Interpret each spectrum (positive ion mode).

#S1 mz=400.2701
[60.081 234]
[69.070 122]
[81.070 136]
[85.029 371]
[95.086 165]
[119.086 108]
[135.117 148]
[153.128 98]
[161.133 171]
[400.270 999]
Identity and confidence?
acylcarnitine; CAR 14:2;O2; C21H37NO6; [M+H]+. tR 3.4 min.

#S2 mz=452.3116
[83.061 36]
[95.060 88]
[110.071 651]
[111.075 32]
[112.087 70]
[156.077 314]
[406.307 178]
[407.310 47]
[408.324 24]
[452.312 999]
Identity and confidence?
C24H42N3O5+; most likely C24H41N3O5 as [M+H]+. No structure assigned. (p = 0.91). tR 3.4 min.
Chance of each structure for C24H41N3O5 [M+H]+: O=C(O)CCCCCCCCCCCCCCCCC(=O)NC(Cc1cnc[nH]1)C(=O)O (in silico): 0.09; O=C(CCCCCCCC1OC1CCCCCCCCO)NC(Cc1cnc[nH]1)C(=O)O (in silico): 0.05; not listed: 0.86

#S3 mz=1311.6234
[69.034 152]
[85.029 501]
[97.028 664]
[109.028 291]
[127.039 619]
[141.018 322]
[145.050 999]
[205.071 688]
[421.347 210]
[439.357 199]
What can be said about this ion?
Composition C61H99O30+; not identified further. (p = 0.92). tR 3.1 min.

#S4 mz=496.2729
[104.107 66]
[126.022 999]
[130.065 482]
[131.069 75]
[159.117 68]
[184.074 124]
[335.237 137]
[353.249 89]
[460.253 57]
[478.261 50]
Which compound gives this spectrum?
Composition C26H42NO6S+; not identified further. Likely class: Steroids and steroid derivatives. (p = 1.00). tR 3.3 min.

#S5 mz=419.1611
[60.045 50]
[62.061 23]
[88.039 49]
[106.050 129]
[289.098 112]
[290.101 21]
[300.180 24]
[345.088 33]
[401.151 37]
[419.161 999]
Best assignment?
C19H28N2NaO5S+; most likely C19H28N2O5S as [M+Na]+. No structure assigned. This ion alone may not settle the call. (p = 0.92). tR 3.3 min.

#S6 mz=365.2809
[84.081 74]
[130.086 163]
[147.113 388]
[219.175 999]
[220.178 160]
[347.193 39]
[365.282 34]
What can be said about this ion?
C21H37N2O3+; most likely C21H36N2O3 as [M+H]+. No structure assigned. Likely class: Carboxylic acids and derivatives. (p = 0.99). tR 3.1 min.
Chance of each structure for C21H36N2O3 [M+H]+: CC(C)(C)c1cc(CNCCCCC(N)C(=O)O)cc(C(C)(C)C)c1O (in silico): 0.20; not listed: 0.80

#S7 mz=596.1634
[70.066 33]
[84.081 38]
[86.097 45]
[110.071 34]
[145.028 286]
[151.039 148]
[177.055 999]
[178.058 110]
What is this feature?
Composition C26H30NO15+; not identified further. (p = 0.96). tR 3.0 min.

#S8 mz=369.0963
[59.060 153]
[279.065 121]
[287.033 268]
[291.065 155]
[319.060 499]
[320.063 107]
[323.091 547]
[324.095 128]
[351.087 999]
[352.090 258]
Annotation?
C20H17O7+; most likely C20H16O7 as [M+H]+. No structure assigned. (p = 0.99). tR 3.1 min.

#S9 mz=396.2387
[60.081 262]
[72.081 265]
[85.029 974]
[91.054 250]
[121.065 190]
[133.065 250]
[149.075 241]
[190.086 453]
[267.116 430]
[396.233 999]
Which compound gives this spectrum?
[M+H]+ of CAR 14:4;O2, C21H33NO6 (rule-based lipid annotation). The places of the oxygens and of any double bond are not determined. tR 3.3 min.

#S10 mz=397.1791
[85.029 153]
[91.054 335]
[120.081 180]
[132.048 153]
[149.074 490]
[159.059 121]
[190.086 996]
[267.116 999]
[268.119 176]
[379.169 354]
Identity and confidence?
C19H29N2O5S+; most likely C19H28N2O5S as [M+H]+. No structure assigned. (p = 0.95). tR 3.3 min.
Chance of each structure for C19H28N2O5S [M+H]+: CC(C)(CO)C(O)C(=O)NCCC(=O)NCCSC(=O)Cc1ccccc1 (in silico): 0.24; not listed: 0.76

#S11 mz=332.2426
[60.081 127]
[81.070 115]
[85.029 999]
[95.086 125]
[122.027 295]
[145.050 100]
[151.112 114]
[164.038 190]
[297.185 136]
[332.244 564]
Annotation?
Lipid: CAR 10:0;O (C17H33NO5, [M+H]+). Only the carbons, unsaturation and extra oxygens of the chain are known. tR 3.3 min.

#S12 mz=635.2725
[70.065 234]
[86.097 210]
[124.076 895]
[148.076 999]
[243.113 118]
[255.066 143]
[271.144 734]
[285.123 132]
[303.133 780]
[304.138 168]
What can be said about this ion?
C33H39N4O9+; most likely C33H38N4O9 as [M+H]+. No structure assigned. (p = 0.96). tR 3.1 min.

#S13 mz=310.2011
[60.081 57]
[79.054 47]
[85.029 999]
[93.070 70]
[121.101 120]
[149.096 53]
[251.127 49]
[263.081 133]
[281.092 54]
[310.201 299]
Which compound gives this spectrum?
Lipid: CAR 10:3 (C17H27NO4, [M+H]+). tR 3.3 min.

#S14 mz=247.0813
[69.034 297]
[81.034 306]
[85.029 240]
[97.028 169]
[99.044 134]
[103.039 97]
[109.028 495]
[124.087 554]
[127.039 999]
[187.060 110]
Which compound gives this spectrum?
Composition C10H15O7+; not identified further. (p = 1.00). tR 3.4 min.

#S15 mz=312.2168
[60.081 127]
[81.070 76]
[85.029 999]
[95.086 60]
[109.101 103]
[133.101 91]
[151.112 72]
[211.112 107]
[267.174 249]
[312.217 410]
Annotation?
Fragments are those of a acylcarnitine. Mass fits CAR 10:2, C17H29NO4, as [M+H]+. tR 3.4 min.

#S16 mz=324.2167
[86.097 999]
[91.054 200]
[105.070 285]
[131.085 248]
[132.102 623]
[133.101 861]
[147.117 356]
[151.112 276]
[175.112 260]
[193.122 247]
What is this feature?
[M+H]+ of C18H29NO4: JA-L-Ile, CCC=CCC1C(=O)CCC1CC(=O)NC(C(=O)O)C(C)CC, or an isomer much like it. Likely class: Carboxylic acids and derivatives. (p = 0.92). tR 2.8 min.
Chance of each structure for C18H29NO4 [M+H]+: JA-L-Ile, CCC=CCC1C(=O)CCC1CC(=O)NC(C(=O)O)C(C)CC: 0.92; CCC=CCC1C(=O)CCC1CC(=O)NC(CC(C)C)C(=O)O: 0.03; not listed: 0.05

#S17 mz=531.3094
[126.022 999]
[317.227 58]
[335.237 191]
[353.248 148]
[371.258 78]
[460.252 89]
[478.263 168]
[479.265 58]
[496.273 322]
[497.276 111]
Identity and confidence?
Tentative composition C26H47N2O7S+. Likely class: Steroids and steroid derivatives. (p = 0.67). tR 3.3 min.
Chance of each structure for C26H43NO7S [M+NH4]+: CC(CCC(=O)NCCS(=O)(=O)O)C1CCC2C3C(=O)C(O)C4CC(O)CCC4(C)C3CCC12C (in silico): 0.14; not listed: 0.86

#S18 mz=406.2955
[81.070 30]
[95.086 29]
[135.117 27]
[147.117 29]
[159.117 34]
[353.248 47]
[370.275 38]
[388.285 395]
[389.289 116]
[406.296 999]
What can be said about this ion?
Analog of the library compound (COC(=O)CCC(C)C1CCC2C3CC(=O)C4CC(O)CCC4(C)C3CCC12C); mass difference +0.9952, +N -CH. Ion C24H40NO4+, neutral C24H39NO4. The link is tentative. tR 3.2 min.

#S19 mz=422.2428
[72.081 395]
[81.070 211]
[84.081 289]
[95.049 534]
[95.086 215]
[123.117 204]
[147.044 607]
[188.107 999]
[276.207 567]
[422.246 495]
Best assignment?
C25H32N3O3+; most likely C25H31N3O3 as [M+H]+. No structure assigned. (p = 0.95). tR 3.0 min.

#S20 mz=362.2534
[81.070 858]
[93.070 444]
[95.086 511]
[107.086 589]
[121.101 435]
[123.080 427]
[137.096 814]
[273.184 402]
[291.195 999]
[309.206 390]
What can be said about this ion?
Composition C18H36NO6+; not identified further. (p = 1.00). tR 2.9 min.

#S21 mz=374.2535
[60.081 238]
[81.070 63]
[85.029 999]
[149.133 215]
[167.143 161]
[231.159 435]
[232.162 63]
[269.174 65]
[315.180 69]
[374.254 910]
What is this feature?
[M+H]+ of CAR 12:1;O2, C19H35NO6 (rule-based lipid annotation). tR 3.2 min.

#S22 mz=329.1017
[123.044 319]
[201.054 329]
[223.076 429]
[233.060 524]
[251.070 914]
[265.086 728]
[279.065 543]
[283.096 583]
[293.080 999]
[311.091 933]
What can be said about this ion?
C18H17O6+; most likely C18H16O6 as [M+H]+. No structure assigned. (p = 0.96). tR 2.8 min.
Chance of each structure for C18H16O6 [M+H]+: COc1cc(C=C2CC(c3ccc(O)c(O)c3)OC2=O)ccc1O: 0.18; COc1c(O)ccc(C=CC(=O)O)c1C=Cc1ccc(O)c(O)c1: 0.04; not listed: 0.78

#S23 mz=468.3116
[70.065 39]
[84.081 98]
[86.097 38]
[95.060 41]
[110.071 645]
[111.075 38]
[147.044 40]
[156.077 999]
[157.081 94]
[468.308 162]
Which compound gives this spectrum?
No confident match or formula. tR 2.9 min.

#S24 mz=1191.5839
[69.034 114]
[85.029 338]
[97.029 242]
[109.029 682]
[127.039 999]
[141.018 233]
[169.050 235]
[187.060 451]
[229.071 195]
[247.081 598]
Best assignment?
Composition C57H91O26+; not identified further. Likely class: Organooxygen compounds. (p = 0.98). tR 3.4 min.

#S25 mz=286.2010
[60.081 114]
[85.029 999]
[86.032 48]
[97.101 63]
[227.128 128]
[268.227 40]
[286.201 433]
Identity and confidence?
[M+H]+ of CAR 8:1, C15H27NO4 (rule-based lipid annotation). Double-bond position and branching are not determined. tR 2.9 min.

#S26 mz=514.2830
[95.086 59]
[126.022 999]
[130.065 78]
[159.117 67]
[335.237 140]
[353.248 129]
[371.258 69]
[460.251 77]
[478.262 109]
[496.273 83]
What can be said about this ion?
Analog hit: taurohyocholic acid | CC(CCC(=O)NCCS(=O)(=O)O)C1CCC2C3C(O)C(O)C4CC(O)CCC4(C)C3CCC12C | [M+H-H2O]+ | delta +15.9949 | +O. Ion formula C26H44NO7S+. The formula is firmer than the structure. tR 3.3 min.

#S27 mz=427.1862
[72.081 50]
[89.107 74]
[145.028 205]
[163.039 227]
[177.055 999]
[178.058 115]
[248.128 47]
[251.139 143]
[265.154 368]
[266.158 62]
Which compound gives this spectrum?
C23H27N2O6+; most likely C23H26N2O6 as [M+H]+. No structure assigned. Likely class: Phenols. (p = 1.00). tR 2.9 min.
Chance of each structure for C23H26N2O6 [M+H]+: COc1cc(C=CC(=O)NCCCCNC(=O)C=Cc2ccc(O)c(O)c2)ccc1O (in silico): 0.20; not listed: 0.80

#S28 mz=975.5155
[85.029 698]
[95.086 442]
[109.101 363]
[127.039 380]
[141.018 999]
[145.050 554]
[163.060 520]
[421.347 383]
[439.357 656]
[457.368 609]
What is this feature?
Composition C48H79O20+; not identified further. (p = 1.00). tR 3.0 min.

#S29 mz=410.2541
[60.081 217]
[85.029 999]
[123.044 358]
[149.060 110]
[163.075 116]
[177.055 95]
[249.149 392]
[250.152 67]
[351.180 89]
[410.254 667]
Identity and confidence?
acylcarnitine; CAR 15:4;O2; C22H35NO6; [M+H]+. tR 3.2 min.

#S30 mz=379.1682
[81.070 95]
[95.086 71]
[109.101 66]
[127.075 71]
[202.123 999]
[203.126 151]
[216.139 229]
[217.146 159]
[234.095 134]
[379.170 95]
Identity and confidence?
Composition C19H27N2O4S+; not identified further. This ion alone may not settle the call. (p = 0.91). tR 3.3 min.

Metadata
Source: Mus musculus
MS platform: Q Exactive
Study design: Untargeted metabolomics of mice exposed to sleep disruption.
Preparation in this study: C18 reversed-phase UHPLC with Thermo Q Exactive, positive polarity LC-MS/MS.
Strain: C57BL/6N
Treatment: sleep disruption (group not specified)
Method: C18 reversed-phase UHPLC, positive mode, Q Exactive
Study: ONR MouseStudy
Repository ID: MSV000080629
